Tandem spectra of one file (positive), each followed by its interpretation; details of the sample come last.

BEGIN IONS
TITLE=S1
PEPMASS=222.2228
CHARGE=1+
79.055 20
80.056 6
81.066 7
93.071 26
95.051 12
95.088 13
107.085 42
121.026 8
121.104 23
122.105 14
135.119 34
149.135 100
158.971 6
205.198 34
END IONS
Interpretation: Ion formula C15H28N+; adduct and structure open. It comes off at 228 s.
Peak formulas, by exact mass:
- m/z 79.055 C6H7+
- m/z 93.071 C7H9+
- m/z 107.085 C8H11+
- m/z 121.104 C9H13+
- m/z 149.135 C11H17+ (C4H11N lost)
- m/z 205.198 C15H25+ (NH3 lost)

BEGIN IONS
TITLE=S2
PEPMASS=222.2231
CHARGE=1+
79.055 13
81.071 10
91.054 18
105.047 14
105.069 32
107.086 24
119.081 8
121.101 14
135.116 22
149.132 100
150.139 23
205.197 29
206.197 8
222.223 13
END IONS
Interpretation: Ion formula C15H28N+; adduct and structure open. It comes off at 246 s.
Peak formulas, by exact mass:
- m/z 79.055 C6H7+
- m/z 81.071 C6H9+
- m/z 91.054 C7H7+
- m/z 105.069 C8H9+
- m/z 107.086 C8H11+
- m/z 121.101 C9H13+
- m/z 135.116 C10H15+ (C5H13N lost)
- m/z 149.132 C11H17+ (C4H11N lost)
- m/z 205.197 C15H25+ (NH3 lost)
- m/z 222.223 C15H28N+ (precursor)

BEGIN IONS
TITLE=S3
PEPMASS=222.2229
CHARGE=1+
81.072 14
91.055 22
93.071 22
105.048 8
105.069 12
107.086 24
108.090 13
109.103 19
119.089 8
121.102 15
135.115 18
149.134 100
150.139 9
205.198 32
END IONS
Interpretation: Ion formula C15H28N+; adduct and structure open. It comes off at 231 s.
Peak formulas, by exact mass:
- m/z 81.072 C6H9+
- m/z 91.055 C7H7+
- m/z 93.071 C7H9+
- m/z 107.086 C8H11+
- m/z 109.103 C8H13+
- m/z 121.102 C9H13+
- m/z 149.134 C11H17+ (C4H11N lost)
- m/z 205.198 C15H25+ (NH3 lost)

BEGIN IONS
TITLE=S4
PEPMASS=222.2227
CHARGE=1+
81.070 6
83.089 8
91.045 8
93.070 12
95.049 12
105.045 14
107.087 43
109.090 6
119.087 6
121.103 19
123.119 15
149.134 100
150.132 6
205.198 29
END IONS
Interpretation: Ion formula C15H28N+; adduct and structure open. It comes off at 224 s.
Peak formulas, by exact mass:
- m/z 81.070 C6H9+
- m/z 93.070 C7H9+
- m/z 107.087 C8H11+
- m/z 119.087 C9H11+
- m/z 121.103 C9H13+
- m/z 149.134 C11H17+ (C4H11N lost)
- m/z 205.198 C15H25+ (NH3 lost)

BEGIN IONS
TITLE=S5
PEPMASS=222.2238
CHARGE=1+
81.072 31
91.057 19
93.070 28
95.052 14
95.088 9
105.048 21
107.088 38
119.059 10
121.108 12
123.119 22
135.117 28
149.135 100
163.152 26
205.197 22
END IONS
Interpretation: Ion formula C15H28N+; adduct and structure open. It comes off at 241 s.
Peak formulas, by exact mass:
- m/z 81.072 C6H9+
- m/z 93.070 C7H9+
- m/z 107.088 C8H11+
- m/z 123.119 C9H15+ (C6H13N lost)
- m/z 135.117 C10H15+ (C5H13N lost)
- m/z 149.135 C11H17+ (C4H11N lost)
- m/z 205.197 C15H25+ (NH3 lost)

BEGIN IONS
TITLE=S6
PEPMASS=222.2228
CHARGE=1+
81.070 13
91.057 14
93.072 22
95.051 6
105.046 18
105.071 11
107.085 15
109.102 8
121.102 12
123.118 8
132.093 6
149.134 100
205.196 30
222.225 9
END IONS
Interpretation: Ion formula C15H28N+; adduct and structure open. It comes off at 236 s.
Peak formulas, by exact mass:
- m/z 81.070 C6H9+
- m/z 93.072 C7H9+
- m/z 105.071 C8H9+
- m/z 107.085 C8H11+
- m/z 109.102 C8H13+
- m/z 121.102 C9H13+
- m/z 123.118 C9H15+ (C6H13N lost)
- m/z 149.134 C11H17+ (C4H11N lost)
- m/z 205.196 C15H25+ (NH3 lost)
- m/z 222.225 C15H28N+ (precursor)

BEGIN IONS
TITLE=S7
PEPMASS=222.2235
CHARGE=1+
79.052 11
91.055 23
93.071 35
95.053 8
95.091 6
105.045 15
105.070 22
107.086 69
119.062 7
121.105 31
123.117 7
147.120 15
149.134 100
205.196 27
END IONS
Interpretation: Ion formula C15H28N+; adduct and structure open. It comes off at 251 s.
Peak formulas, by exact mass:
- m/z 91.055 C7H7+
- m/z 93.071 C7H9+
- m/z 105.070 C8H9+
- m/z 107.086 C8H11+
- m/z 123.117 C9H15+ (C6H13N lost)
- m/z 149.134 C11H17+ (C4H11N lost)
- m/z 205.196 C15H25+ (NH3 lost)

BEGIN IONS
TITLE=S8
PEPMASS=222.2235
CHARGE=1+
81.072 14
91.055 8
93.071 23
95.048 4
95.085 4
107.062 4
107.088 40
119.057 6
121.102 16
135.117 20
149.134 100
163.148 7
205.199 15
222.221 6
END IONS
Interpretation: Ion formula C15H28N+; adduct and structure open. It comes off at 249 s.
Peak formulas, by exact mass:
- m/z 81.072 C6H9+
- m/z 91.055 C7H7+
- m/z 93.071 C7H9+
- m/z 107.088 C8H11+
- m/z 121.102 C9H13+
- m/z 135.117 C10H15+ (C5H13N lost)
- m/z 149.134 C11H17+ (C4H11N lost)
- m/z 163.148 C12H19+ (C3H9N lost)
- m/z 222.221 C15H28N+ (precursor)

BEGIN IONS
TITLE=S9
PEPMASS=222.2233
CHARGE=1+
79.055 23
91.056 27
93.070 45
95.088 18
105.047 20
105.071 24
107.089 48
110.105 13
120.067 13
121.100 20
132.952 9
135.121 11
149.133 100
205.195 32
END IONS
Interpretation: Ion formula C15H28N+; adduct and structure open. It comes off at 238 s.
Peak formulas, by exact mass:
- m/z 79.055 C6H7+
- m/z 91.056 C7H7+
- m/z 93.070 C7H9+
- m/z 95.088 C7H11+
- m/z 105.071 C8H9+
- m/z 121.100 C9H13+
- m/z 149.133 C11H17+ (C4H11N lost)
- m/z 205.195 C15H25+ (NH3 lost)

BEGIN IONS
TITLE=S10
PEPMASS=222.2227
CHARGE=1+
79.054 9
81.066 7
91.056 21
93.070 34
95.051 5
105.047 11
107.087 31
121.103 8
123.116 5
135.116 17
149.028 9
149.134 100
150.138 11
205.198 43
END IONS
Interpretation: Ion formula C15H28N+; adduct and structure open. It comes off at 227 s.
Peak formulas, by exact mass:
- m/z 79.054 C6H7+
- m/z 91.056 C7H7+
- m/z 93.070 C7H9+
- m/z 107.087 C8H11+
- m/z 121.103 C9H13+
- m/z 123.116 C9H15+ (C6H13N lost)
- m/z 149.134 C11H17+ (C4H11N lost)
- m/z 205.198 C15H25+ (NH3 lost)

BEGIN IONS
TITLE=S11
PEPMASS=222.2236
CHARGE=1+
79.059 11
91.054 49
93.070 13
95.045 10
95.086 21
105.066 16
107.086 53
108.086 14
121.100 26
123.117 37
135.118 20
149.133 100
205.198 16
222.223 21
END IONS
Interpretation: Ion formula C15H28N+; adduct and structure open. It comes off at 229 s.
Peak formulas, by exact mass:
- m/z 91.054 C7H7+
- m/z 93.070 C7H9+
- m/z 95.086 C7H11+
- m/z 107.086 C8H11+
- m/z 121.100 C9H13+
- m/z 123.117 C9H15+ (C6H13N lost)
- m/z 135.118 C10H15+ (C5H13N lost)
- m/z 149.133 C11H17+ (C4H11N lost)
- m/z 205.198 C15H25+ (NH3 lost)
- m/z 222.223 C15H28N+ (precursor)

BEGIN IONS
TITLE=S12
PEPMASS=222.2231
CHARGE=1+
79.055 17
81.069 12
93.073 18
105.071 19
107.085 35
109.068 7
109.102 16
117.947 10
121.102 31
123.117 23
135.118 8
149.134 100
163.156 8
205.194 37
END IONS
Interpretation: Ion formula C15H28N+; adduct and structure open. It comes off at 229 s.
Peak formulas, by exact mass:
- m/z 79.055 C6H7+
- m/z 81.069 C6H9+
- m/z 105.071 C8H9+
- m/z 107.085 C8H11+
- m/z 109.102 C8H13+
- m/z 121.102 C9H13+
- m/z 123.117 C9H15+ (C6H13N lost)
- m/z 135.118 C10H15+ (C5H13N lost)
- m/z 149.134 C11H17+ (C4H11N lost)

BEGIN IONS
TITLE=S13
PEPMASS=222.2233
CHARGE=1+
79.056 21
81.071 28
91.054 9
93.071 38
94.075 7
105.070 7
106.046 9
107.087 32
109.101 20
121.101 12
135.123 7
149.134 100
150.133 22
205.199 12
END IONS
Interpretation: Ion formula C15H28N+; adduct and structure open. It comes off at 233 s.
Peak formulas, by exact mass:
- m/z 81.071 C6H9+
- m/z 91.054 C7H7+
- m/z 93.071 C7H9+
- m/z 105.070 C8H9+
- m/z 107.087 C8H11+
- m/z 109.101 C8H13+
- m/z 121.101 C9H13+
- m/z 149.134 C11H17+ (C4H11N lost)

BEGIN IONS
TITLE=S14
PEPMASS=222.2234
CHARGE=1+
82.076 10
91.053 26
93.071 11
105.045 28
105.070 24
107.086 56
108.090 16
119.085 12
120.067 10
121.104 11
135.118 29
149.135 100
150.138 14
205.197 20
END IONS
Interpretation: Ion formula C15H28N+; adduct and structure open. It comes off at 251 s.
Peak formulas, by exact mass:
- m/z 91.053 C7H7+
- m/z 93.071 C7H9+
- m/z 105.070 C8H9+
- m/z 107.086 C8H11+
- m/z 119.085 C9H11+
- m/z 135.118 C10H15+ (C5H13N lost)
- m/z 149.135 C11H17+ (C4H11N lost)
- m/z 205.197 C15H25+ (NH3 lost)

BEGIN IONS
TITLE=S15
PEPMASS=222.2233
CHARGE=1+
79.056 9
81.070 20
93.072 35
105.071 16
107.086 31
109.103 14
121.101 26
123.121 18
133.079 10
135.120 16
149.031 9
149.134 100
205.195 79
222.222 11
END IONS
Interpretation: Ion formula C15H28N+; adduct and structure open. It comes off at 237 s.
Peak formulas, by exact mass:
- m/z 79.056 C6H7+
- m/z 81.070 C6H9+
- m/z 93.072 C7H9+
- m/z 105.071 C8H9+
- m/z 107.086 C8H11+
- m/z 109.103 C8H13+
- m/z 121.101 C9H13+
- m/z 149.134 C11H17+ (C4H11N lost)
- m/z 205.195 C15H25+ (NH3 lost)
- m/z 222.222 C15H28N+ (precursor)

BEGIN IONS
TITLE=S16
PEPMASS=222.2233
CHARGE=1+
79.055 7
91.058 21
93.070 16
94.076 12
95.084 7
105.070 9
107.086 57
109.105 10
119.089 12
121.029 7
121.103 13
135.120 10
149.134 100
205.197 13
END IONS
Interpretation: Ion formula C15H28N+; adduct and structure open. It comes off at 230 s.
Peak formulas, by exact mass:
- m/z 79.055 C6H7+
- m/z 93.070 C7H9+
- m/z 105.070 C8H9+
- m/z 107.086 C8H11+
- m/z 121.103 C9H13+
- m/z 149.134 C11H17+ (C4H11N lost)
- m/z 205.197 C15H25+ (NH3 lost)

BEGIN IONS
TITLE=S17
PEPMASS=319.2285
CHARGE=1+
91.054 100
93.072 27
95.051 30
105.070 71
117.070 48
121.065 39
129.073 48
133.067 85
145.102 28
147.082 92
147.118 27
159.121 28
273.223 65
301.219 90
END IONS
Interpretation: Ion formula C20H31O3+; adduct and structure open. It comes off at 243 s.
Peak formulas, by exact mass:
- m/z 91.054 C7H7+
- m/z 95.051 C6H7O+
- m/z 105.070 C8H9+
- m/z 117.070 C9H9+
- m/z 121.065 C8H9O+
- m/z 145.102 C11H13+
- m/z 147.082 C10H11O+
- m/z 147.118 C11H15+
- m/z 273.223 C19H29O+ (CH2O2 lost)
- m/z 301.219 C20H29O2+ (H2O lost)

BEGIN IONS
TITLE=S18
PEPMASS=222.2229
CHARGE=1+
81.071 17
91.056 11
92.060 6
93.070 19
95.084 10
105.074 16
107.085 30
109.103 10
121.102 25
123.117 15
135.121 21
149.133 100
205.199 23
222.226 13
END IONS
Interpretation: Ion formula C15H28N+; adduct and structure open. It comes off at 225 s.
Peak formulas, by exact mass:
- m/z 81.071 C6H9+
- m/z 91.056 C7H7+
- m/z 93.070 C7H9+
- m/z 107.085 C8H11+
- m/z 109.103 C8H13+
- m/z 121.102 C9H13+
- m/z 123.117 C9H15+ (C6H13N lost)
- m/z 149.133 C11H17+ (C4H11N lost)

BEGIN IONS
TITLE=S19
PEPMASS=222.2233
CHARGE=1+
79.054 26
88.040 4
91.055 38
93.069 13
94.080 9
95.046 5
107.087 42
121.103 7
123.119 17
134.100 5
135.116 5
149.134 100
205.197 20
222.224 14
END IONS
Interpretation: Ion formula C15H28N+; adduct and structure open. It comes off at 252 s.
Peak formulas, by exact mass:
- m/z 79.054 C6H7+
- m/z 91.055 C7H7+
- m/z 93.069 C7H9+
- m/z 107.087 C8H11+
- m/z 121.103 C9H13+
- m/z 123.119 C9H15+ (C6H13N lost)
- m/z 149.134 C11H17+ (C4H11N lost)
- m/z 205.197 C15H25+ (NH3 lost)
- m/z 222.224 C15H28N+ (precursor)

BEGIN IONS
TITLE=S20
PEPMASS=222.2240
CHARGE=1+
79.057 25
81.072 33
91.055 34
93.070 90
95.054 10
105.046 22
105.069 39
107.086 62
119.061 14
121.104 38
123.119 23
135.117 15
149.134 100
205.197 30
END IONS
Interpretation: Ion formula C15H28N+; adduct and structure open. It comes off at 247 s.
Peak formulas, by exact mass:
- m/z 81.072 C6H9+
- m/z 91.055 C7H7+
- m/z 93.070 C7H9+
- m/z 105.069 C8H9+
- m/z 107.086 C8H11+
- m/z 121.104 C9H13+
- m/z 135.117 C10H15+ (C5H13N lost)
- m/z 149.134 C11H17+ (C4H11N lost)
- m/z 205.197 C15H25+ (NH3 lost)

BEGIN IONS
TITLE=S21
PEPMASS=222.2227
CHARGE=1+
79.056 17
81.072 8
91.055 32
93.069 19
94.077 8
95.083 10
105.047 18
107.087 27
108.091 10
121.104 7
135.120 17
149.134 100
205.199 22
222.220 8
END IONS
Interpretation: Ion formula C15H28N+; adduct and structure open. It comes off at 226 s.
Peak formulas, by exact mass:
- m/z 79.056 C6H7+
- m/z 81.072 C6H9+
- m/z 91.055 C7H7+
- m/z 93.069 C7H9+
- m/z 107.087 C8H11+
- m/z 149.134 C11H17+ (C4H11N lost)

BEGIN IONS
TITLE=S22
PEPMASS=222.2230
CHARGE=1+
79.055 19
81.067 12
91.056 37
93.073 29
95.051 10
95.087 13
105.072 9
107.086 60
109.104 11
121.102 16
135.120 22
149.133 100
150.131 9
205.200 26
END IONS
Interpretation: Ion formula C15H28N+; adduct and structure open. It comes off at 237 s.
Peak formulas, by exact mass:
- m/z 79.055 C6H7+
- m/z 91.056 C7H7+
- m/z 95.087 C7H11+
- m/z 105.072 C8H9+
- m/z 107.086 C8H11+
- m/z 121.102 C9H13+
- m/z 149.133 C11H17+ (C4H11N lost)

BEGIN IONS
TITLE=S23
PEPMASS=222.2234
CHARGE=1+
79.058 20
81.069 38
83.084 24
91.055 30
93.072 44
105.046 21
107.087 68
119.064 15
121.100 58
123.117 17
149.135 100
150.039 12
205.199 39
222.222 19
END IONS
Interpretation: Ion formula C15H28N+; adduct and structure open. It comes off at 232 s.
Peak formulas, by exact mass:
- m/z 81.069 C6H9+
- m/z 91.055 C7H7+
- m/z 93.072 C7H9+
- m/z 107.087 C8H11+
- m/z 121.100 C9H13+
- m/z 123.117 C9H15+ (C6H13N lost)
- m/z 149.135 C11H17+ (C4H11N lost)
- m/z 205.199 C15H25+ (NH3 lost)
- m/z 222.222 C15H28N+ (precursor)

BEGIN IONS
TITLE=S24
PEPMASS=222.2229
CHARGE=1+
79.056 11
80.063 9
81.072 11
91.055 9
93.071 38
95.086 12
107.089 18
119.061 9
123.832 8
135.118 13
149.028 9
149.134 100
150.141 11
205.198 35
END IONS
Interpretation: Ion formula C15H28N+; adduct and structure open. It comes off at 224 s.
Peak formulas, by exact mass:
- m/z 79.056 C6H7+
- m/z 81.072 C6H9+
- m/z 91.055 C7H7+
- m/z 93.071 C7H9+
- m/z 95.086 C7H11+
- m/z 135.118 C10H15+ (C5H13N lost)
- m/z 149.134 C11H17+ (C4H11N lost)
- m/z 205.198 C15H25+ (NH3 lost)

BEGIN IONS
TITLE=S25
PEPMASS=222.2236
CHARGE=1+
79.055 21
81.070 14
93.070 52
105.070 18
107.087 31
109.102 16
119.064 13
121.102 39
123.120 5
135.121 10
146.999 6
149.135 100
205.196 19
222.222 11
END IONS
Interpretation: Ion formula C15H28N+; adduct and structure open. It comes off at 247 s.
Peak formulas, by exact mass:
- m/z 79.055 C6H7+
- m/z 81.070 C6H9+
- m/z 93.070 C7H9+
- m/z 105.070 C8H9+
- m/z 107.087 C8H11+
- m/z 109.102 C8H13+
- m/z 121.102 C9H13+
- m/z 149.135 C11H17+ (C4H11N lost)
- m/z 205.196 C15H25+ (NH3 lost)
- m/z 222.222 C15H28N+ (precursor)

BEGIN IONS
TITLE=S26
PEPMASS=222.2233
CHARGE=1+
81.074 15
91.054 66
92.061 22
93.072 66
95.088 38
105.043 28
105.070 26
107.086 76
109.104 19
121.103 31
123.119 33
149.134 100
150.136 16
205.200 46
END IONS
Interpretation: Ion formula C15H28N+; adduct and structure open. It comes off at 250 s.
Peak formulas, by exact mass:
- m/z 91.054 C7H7+
- m/z 93.072 C7H9+
- m/z 95.088 C7H11+
- m/z 105.070 C8H9+
- m/z 107.086 C8H11+
- m/z 121.103 C9H13+
- m/z 123.119 C9H15+ (C6H13N lost)
- m/z 149.134 C11H17+ (C4H11N lost)

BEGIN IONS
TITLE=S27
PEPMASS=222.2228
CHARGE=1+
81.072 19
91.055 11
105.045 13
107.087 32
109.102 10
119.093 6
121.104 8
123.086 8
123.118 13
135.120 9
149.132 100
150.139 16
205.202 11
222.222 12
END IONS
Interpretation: Ion formula C15H28N+; adduct and structure open. It comes off at 235 s.
Peak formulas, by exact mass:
- m/z 81.072 C6H9+
- m/z 91.055 C7H7+
- m/z 107.087 C8H11+
- m/z 109.102 C8H13+
- m/z 123.118 C9H15+ (C6H13N lost)
- m/z 149.132 C11H17+ (C4H11N lost)
- m/z 222.222 C15H28N+ (precursor)

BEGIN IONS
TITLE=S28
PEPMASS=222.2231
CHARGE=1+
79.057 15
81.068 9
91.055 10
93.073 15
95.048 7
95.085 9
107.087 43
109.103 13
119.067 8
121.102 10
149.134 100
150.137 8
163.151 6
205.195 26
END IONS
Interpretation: Ion formula C15H28N+; adduct and structure open. It comes off at 231 s.
Peak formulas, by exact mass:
- m/z 91.055 C7H7+
- m/z 95.085 C7H11+
- m/z 107.087 C8H11+
- m/z 109.103 C8H13+
- m/z 121.102 C9H13+
- m/z 149.134 C11H17+ (C4H11N lost)
- m/z 163.151 C12H19+ (C3H9N lost)
- m/z 205.195 C15H25+ (NH3 lost)

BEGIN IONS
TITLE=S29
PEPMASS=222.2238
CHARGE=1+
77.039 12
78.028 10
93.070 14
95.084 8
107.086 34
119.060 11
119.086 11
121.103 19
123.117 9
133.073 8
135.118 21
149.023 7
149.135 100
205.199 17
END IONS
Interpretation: Ion formula C15H28N+; adduct and structure open. It comes off at 234 s.
Peak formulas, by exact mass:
- m/z 77.039 C6H5+
- m/z 93.070 C7H9+
- m/z 107.086 C8H11+
- m/z 119.086 C9H11+
- m/z 121.103 C9H13+
- m/z 123.117 C9H15+ (C6H13N lost)
- m/z 135.118 C10H15+ (C5H13N lost)
- m/z 149.135 C11H17+ (C4H11N lost)

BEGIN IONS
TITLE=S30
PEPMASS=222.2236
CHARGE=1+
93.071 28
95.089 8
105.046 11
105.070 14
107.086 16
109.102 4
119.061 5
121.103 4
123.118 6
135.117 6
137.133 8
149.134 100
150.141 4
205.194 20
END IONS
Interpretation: Ion formula C15H28N+; adduct and structure open. It comes off at 239 s.
Peak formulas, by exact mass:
- m/z 93.071 C7H9+
- m/z 105.070 C8H9+
- m/z 107.086 C8H11+
- m/z 109.102 C8H13+
- m/z 121.103 C9H13+
- m/z 123.118 C9H15+ (C6H13N lost)
- m/z 135.117 C10H15+ (C5H13N lost)
- m/z 137.133 C10H17+ (C5H11N lost)
- m/z 149.134 C11H17+ (C4H11N lost)
- m/z 205.194 C15H25+ (NH3 lost)

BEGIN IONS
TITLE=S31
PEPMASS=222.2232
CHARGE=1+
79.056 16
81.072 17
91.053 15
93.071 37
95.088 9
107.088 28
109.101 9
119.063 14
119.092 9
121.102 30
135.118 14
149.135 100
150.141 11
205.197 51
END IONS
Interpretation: Ion formula C15H28N+; adduct and structure open. It comes off at 245 s.
Peak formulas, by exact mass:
- m/z 79.056 C6H7+
- m/z 93.071 C7H9+
- m/z 107.088 C8H11+
- m/z 109.101 C8H13+
- m/z 121.102 C9H13+
- m/z 135.118 C10H15+ (C5H13N lost)
- m/z 149.135 C11H17+ (C4H11N lost)
- m/z 205.197 C15H25+ (NH3 lost)

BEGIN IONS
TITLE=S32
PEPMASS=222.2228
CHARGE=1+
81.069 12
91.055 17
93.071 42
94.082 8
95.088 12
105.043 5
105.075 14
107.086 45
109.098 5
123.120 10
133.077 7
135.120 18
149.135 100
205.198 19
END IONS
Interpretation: Ion formula C15H28N+; adduct and structure open. It comes off at 235 s.
Peak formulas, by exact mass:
- m/z 81.069 C6H9+
- m/z 91.055 C7H7+
- m/z 93.071 C7H9+
- m/z 107.086 C8H11+
- m/z 149.135 C11H17+ (C4H11N lost)
- m/z 205.198 C15H25+ (NH3 lost)

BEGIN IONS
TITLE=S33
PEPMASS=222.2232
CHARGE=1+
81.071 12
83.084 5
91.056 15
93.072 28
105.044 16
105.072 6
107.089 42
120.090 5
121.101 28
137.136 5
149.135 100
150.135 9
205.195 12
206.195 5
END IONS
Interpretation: Ion formula C15H28N+; adduct and structure open. It comes off at 238 s.
Peak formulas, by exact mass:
- m/z 81.071 C6H9+
- m/z 91.056 C7H7+
- m/z 93.072 C7H9+
- m/z 105.072 C8H9+
- m/z 121.101 C9H13+
- m/z 149.135 C11H17+ (C4H11N lost)
- m/z 205.195 C15H25+ (NH3 lost)

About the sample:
Instrument: Maxis II HD
Run details: material: eicosanoid lipid standards; run type: standard
Study: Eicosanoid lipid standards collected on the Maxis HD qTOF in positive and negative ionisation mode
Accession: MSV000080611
